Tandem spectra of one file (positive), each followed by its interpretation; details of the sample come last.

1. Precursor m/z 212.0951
212.0952 22 C7H18NO4S+ (precursor)
168.0689 22 C5H14NO3S+ (loss of C2H4O)
141.0216 10 C3H9O4S+ (loss of C4H9N)
128.9534 44
123.0110 92 C3H7O3S+ (loss of C4H11NO)
98.9842 14
90.0914 47 C4H12NO+
88.0757 43 C4H10NO+
73.0842 7
72.0808 100 C4H10N+
70.0652 13 C4H8N+
62.9819 11
59.0494 29 C3H7O+
58.0654 78 C3H8N+
Result: Composition C7H18NO4S+; not identified further. (p = 1.00). Eluted at 0.0 min.
Possible structures for C7H17NO4S [M+H]+ (probability): C[N+](C)(CCO)CCCS(=O)(=O)[O-]: 0.30; other: 0.70

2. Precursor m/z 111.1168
95.0604 7
83.0855 3
70.0733 5
70.0400 12
69.0700 100 C5H9+ (loss of C3H6)
67.0544 4 C5H7+ (loss of C3H8)
57.0702 4 C4H9+ (loss of C4H6)
55.0546 37 C4H7+ (loss of C4H8)
53.0026 9
Result: Composition C8H15+; not identified further. (p = 1.00). Eluted at 0.1 min.

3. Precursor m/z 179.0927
179.0927 8 C8H11N4O+ (precursor)
164.0694 10 C7H8N4O+•
161.0823 24 C8H9N4+ (loss of H2O)
149.0459 23 C6H5N4O+ (loss of C2H6)
137.0822 14 C6H9N4+ (loss of C2H2O)
136.0215 6
110.0714 7 C5H8N3+ (loss of C3H3NO)
97.0635 46
96.0556 100 C4H6N3+ (loss of C4H5NO)
88.0216 6
84.0445 30 C4H6NO+ (loss of C4H5N3)
69.0448 48 C3H5N2+
56.9651 24
55.0294 54 C2H3N2+
Result: Composition C8H11N4O+; not identified further. (p = 0.94). Eluted at 0.1 min.

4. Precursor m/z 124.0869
124.0869 100 C6H10N3+ (precursor)
118.0348 2
107.0604 7 C6H7N2+ (loss of NH3)
100.0244 2
96.0443 13
84.0444 21
83.0604 33 C4H7N2+ (loss of C2H3N)
80.0495 20 C5H6N+ (loss of CH4N2)
64.9274 5
53.0389 2 C4H5+ (loss of C2H5N3)
Result: Composition C6H10N3+; not identified further. (p = 0.99). Eluted at 0.1 min.

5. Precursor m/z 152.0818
152.0820 17
150.0776 7
135.0744 7
134.0713 100 C7H8N3+ (loss of H2O)
110.0713 85 C5H8N3+ (loss of C2H2O)
107.0604 31 C6H7N2+ (loss of CH3NO)
95.0604 12 C5H7N2+ (loss of C2H3NO)
94.0651 18 C6H8N+ (loss of CH2N2O)
84.0444 38 C4H6NO+ (loss of C3H4N2)
83.0604 29 C4H7N2+ (loss of C3H3NO)
80.0494 13 C5H6N+ (loss of C2H4N2O)
69.0448 15 C3H5N2+ (loss of C4H5NO)
67.0544 13 C5H7+ (loss of C2H3N3O)
66.0340 10 C4H4N+ (loss of C3H6N2O)
Result: Ion C7H10N3O+, likely [M+H]+ of C7H9N3O; structure open. (p = 0.79). Eluted at 0.1 min.

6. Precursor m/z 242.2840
242.2839 6 C16H36N+ (precursor)
186.2216 18 C12H28N+ (loss of C4H8)
184.2060 9 C12H26N+ (loss of C4H10)
143.1623 11
142.1590 100 C9H20N+
130.1590 14 C8H20N+
128.1433 5 C8H18N+
101.1154 6
100.1120 84 C6H14N+
74.0964 5 C4H12N+
58.0654 17 C3H8N+
57.0702 11
Result: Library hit: Tetrabutylammonium; C16H36N; [M]+; CCCC[N+](CCCC)(CCCC)CCCC. Eluted at 0.2 min.

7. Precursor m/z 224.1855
189.8810 4
149.0233 16
121.0283 4
105.0334 4
95.0491 9 C6H7O+
90.0631 4
89.0597 74 C4H9O2+
83.0855 4
81.0336 6 C5H5O+
58.0736 5
57.0702 100 C4H9+
55.0546 35 C4H7+
53.0389 51 C4H5+
51.0233 5 C4H3+
Result: Triethylene glycol monobutyl ether, CCCCOCCOCCOCCO; C10H22O4, [M+NH4]+. No standard was run. (p = 0.97). Eluted at 0.2 min.
Possible structures for C10H22O4 [M+NH4]+ (probability): Triethylene glycol monobutyl ether, CCCCOCCOCCOCCO: 0.97; other: 0.03

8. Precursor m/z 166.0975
150.0550 15
125.0902 8
124.0869 100 C6H10N3+ (loss of C2H2O)
122.0600 7 C7H8NO+ (loss of CH4N2)
94.0652 13 C6H8N+ (loss of C2H4N2O)
83.0604 11 C4H7N2+ (loss of C4H5NO)
67.0543 5 C5H7+ (loss of C3H5N3O)
Result: Ion C8H12N3O+, likely [M+H]+ of C8H11N3O; structure open. (p = 1.00). Eluted at 0.2 min.

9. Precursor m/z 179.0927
179.0927 7 C8H11N4O+ (precursor)
164.0692 13 C7H8N4O+•
164.0401 7
161.0823 23 C8H9N4+ (loss of H2O)
149.0459 21 C6H5N4O+ (loss of C2H6)
137.0822 14 C6H9N4+ (loss of C2H2O)
110.0713 10 C5H8N3+ (loss of C3H3NO)
97.0635 49
96.0556 100 C4H6N3+ (loss of C4H5NO)
88.0216 7
84.0444 30 C4H6NO+ (loss of C4H5N3)
69.0449 47 C3H5N2+
56.9651 21
55.0294 55 C2H3N2+
Result: Composition C8H11N4O+; not identified further. (p = 0.94). Eluted at 0.3 min.

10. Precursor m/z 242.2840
242.2839 6 C16H36N+ (precursor)
186.2216 17 C12H28N+ (loss of C4H8)
184.2059 9 C12H26N+ (loss of C4H10)
143.1623 11
142.1590 100 C9H20N+
130.1590 13 C8H20N+
128.1433 5 C8H18N+
101.1154 5
100.1120 84 C6H14N+
74.0964 6 C4H12N+
58.0654 19 C3H8N+
57.0702 11
Result: Putatively Tetrabutylammonium (C16H36N, [M]+): CCCC[N+](CCCC)(CCCC)CCCC. Eluted at 0.4 min.

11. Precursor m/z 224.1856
189.8815 3
149.0234 16
121.0284 4
105.0335 4
95.0492 10 C6H7O+
90.0632 4
89.0597 84 C4H9O2+
83.0856 5 C6H11+
58.0736 4
57.0702 100 C4H9+
55.0546 30 C4H7+
53.0390 37 C4H5+
53.0026 4
51.0233 4 C4H3+
Result: Triethylene glycol monobutyl ether, CCCCOCCOCCOCCO; C10H22O4, [M+NH4]+. No standard was run. Class: Organooxygen compounds. (p = 0.97). Eluted at 0.4 min.
Possible structures for C10H22O4 [M+NH4]+ (probability): Triethylene glycol monobutyl ether, CCCCOCCOCCOCCO: 0.97; other: 0.03

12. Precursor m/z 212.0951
212.0954 23 C7H18NO4S+ (precursor)
168.0690 22 C5H14NO3S+ (loss of C2H4O)
141.0218 10 C3H9O4S+ (loss of C4H9N)
128.9535 37
123.0111 90 C3H7O3S+ (loss of C4H11NO)
105.0337 5 C7H5O+
98.9843 11
90.0914 43 C4H12NO+
88.0758 41 C4H10NO+
72.0809 100 C4H10N+
70.0652 12 C4H8N+
62.9820 12
59.0495 30 C3H7O+
58.0655 82 C3H8N+
Result: Composition C7H18NO4S+; not identified further. (p = 1.00). Eluted at 0.4 min.
Possible structures for C7H17NO4S [M+H]+ (probability): C[N+](C)(CCO)CCCS(=O)(=O)[O-]: 0.30; other: 0.70

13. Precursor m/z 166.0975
150.0549 15
125.0902 7
124.0869 100 C6H10N3+ (loss of C2H2O)
122.0600 6 C7H8NO+ (loss of CH4N2)
107.0603 3
94.0651 13 C6H8N+ (loss of C2H4N2O)
83.0604 11 C4H7N2+ (loss of C4H5NO)
67.0543 5 C5H7+ (loss of C3H5N3O)
Result: Ion C8H12N3O+, likely [M+H]+ of C8H11N3O; structure open. (p = 1.00). Eluted at 0.4 min.

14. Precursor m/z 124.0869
124.0870 100 C6H10N3+ (precursor)
122.0713 2
118.0350 2
107.0604 6 C6H7N2+ (loss of NH3)
100.0244 2
96.0444 11
84.0444 22
83.0604 34 C4H7N2+ (loss of C2H3N)
80.0495 16 C5H6N+ (loss of CH4N2)
66.0340 1 C4H4N+ (loss of C2H6N2)
64.9274 4
Result: Composition C6H10N3+; not identified further. (p = 1.00). Eluted at 0.5 min.

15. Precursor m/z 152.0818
152.0818 18
150.0772 9
135.0744 7
134.0712 100 C7H8N3+ (loss of H2O)
110.0713 65 C5H8N3+ (loss of C2H2O)
107.0604 29 C6H7N2+ (loss of CH3NO)
95.0603 9 C5H7N2+ (loss of C2H3NO)
94.0651 17 C6H8N+ (loss of CH2N2O)
84.0444 40 C4H6NO+ (loss of C3H4N2)
83.0604 20 C4H7N2+ (loss of C3H3NO)
80.0494 13 C5H6N+ (loss of C2H4N2O)
69.0448 12 C3H5N2+ (loss of C4H5NO)
67.0543 11 C5H7+ (loss of C2H3N3O)
66.0340 8 C4H4N+ (loss of C3H6N2O)
Result: Ion C7H10N3O+, likely [M+H]+ of C7H9N3O; structure open. (p = 0.79). Eluted at 0.5 min.

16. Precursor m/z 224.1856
149.0235 16
121.0284 4
105.0335 3
95.0492 9 C6H7O+
90.0631 3
89.0597 72 C4H9O2+
83.0855 4 C6H11+
81.0335 4
58.0735 4
57.0702 100 C4H9+
55.0546 37 C4H7+
53.0390 37 C4H5+
53.0026 4
51.0233 3
Result: Triethylene glycol monobutyl ether, CCCCOCCOCCOCCO; C10H22O4, [M+NH4]+. No standard was run. (p = 0.98). Eluted at 0.5 min.
Possible structures for C10H22O4 [M+NH4]+ (probability): Triethylene glycol monobutyl ether, CCCCOCCOCCOCCO: 0.98; other: 0.02

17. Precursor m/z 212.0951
212.0952 25 C7H18NO4S+ (precursor)
168.0689 20 C5H14NO3S+ (loss of C2H4O)
141.0217 10 C3H9O4S+ (loss of C4H9N)
128.9535 36
123.0110 92 C3H7O3S+ (loss of C4H11NO)
98.9842 9
90.0914 46 C4H12NO+
88.0757 40 C4H10NO+
72.0808 100 C4H10N+
70.0652 11 C4H8N+
62.9819 9
59.0494 30 C3H7O+
58.0654 80 C3H8N+
53.0026 7 C3HO+
Result: Composition C7H18NO4S+; not identified further. (p = 1.00). Eluted at 0.6 min.
Possible structures for C7H17NO4S [M+H]+ (probability): C[N+](C)(CCO)CCCS(=O)(=O)[O-]: 0.30; other: 0.70

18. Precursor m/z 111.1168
95.0604 8
83.0855 3
83.0604 4
70.0733 5
70.0400 21
69.0699 100 C5H9+ (loss of C3H6)
67.0543 4 C5H7+ (loss of C3H8)
57.0702 4 C4H9+ (loss of C4H6)
55.0546 29 C4H7+ (loss of C4H8)
53.0026 10
Result: Composition C8H15+; not identified further. (p = 1.00). Eluted at 0.6 min.

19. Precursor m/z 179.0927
179.0927 7 C8H11N4O+ (precursor)
164.0692 12 C7H8N4O+•
161.0821 20 C8H9N4+ (loss of H2O)
149.0458 23 C6H5N4O+ (loss of C2H6)
146.0586 7
137.0820 14 C6H9N4+ (loss of C2H2O)
110.0713 8 C5H8N3+ (loss of C3H3NO)
97.0634 48
96.0556 100 C4H6N3+ (loss of C4H5NO)
88.0214 7
84.0444 34 C4H6NO+ (loss of C4H5N3)
69.0448 55 C3H5N2+
56.9651 22
55.0294 64 C2H3N2+
Result: Composition C8H11N4O+; not identified further. (p = 0.94). Eluted at 0.6 min.

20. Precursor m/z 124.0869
124.0870 100 C6H10N3+ (precursor)
122.0713 2
118.0350 2
107.0604 7 C6H7N2+ (loss of NH3)
100.0243 2
96.0444 11
84.0444 21
83.0604 28 C4H7N2+ (loss of C2H3N)
80.0495 12 C5H6N+ (loss of CH4N2)
66.0340 1 C4H4N+ (loss of C2H6N2)
64.9274 4
Result: Composition C6H10N3+; not identified further. (p = 0.99). Eluted at 0.6 min.

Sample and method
Sample origin: Escherichia coli
Mass spectrometer: Exactive (Thermo Scientific)
Study design: Untargeted LC-MS metabolomics of Escherichia coli treated with eight antibacterial compounds, with blinded analysis to infer modes of action. An untreated control was followed over 4 h to show metabolome drift over time.
Dataset: MetaboLights MTBLS464 - GNPS Untargeted Metabolomics To Ascertain Antibiotic Modes of Action
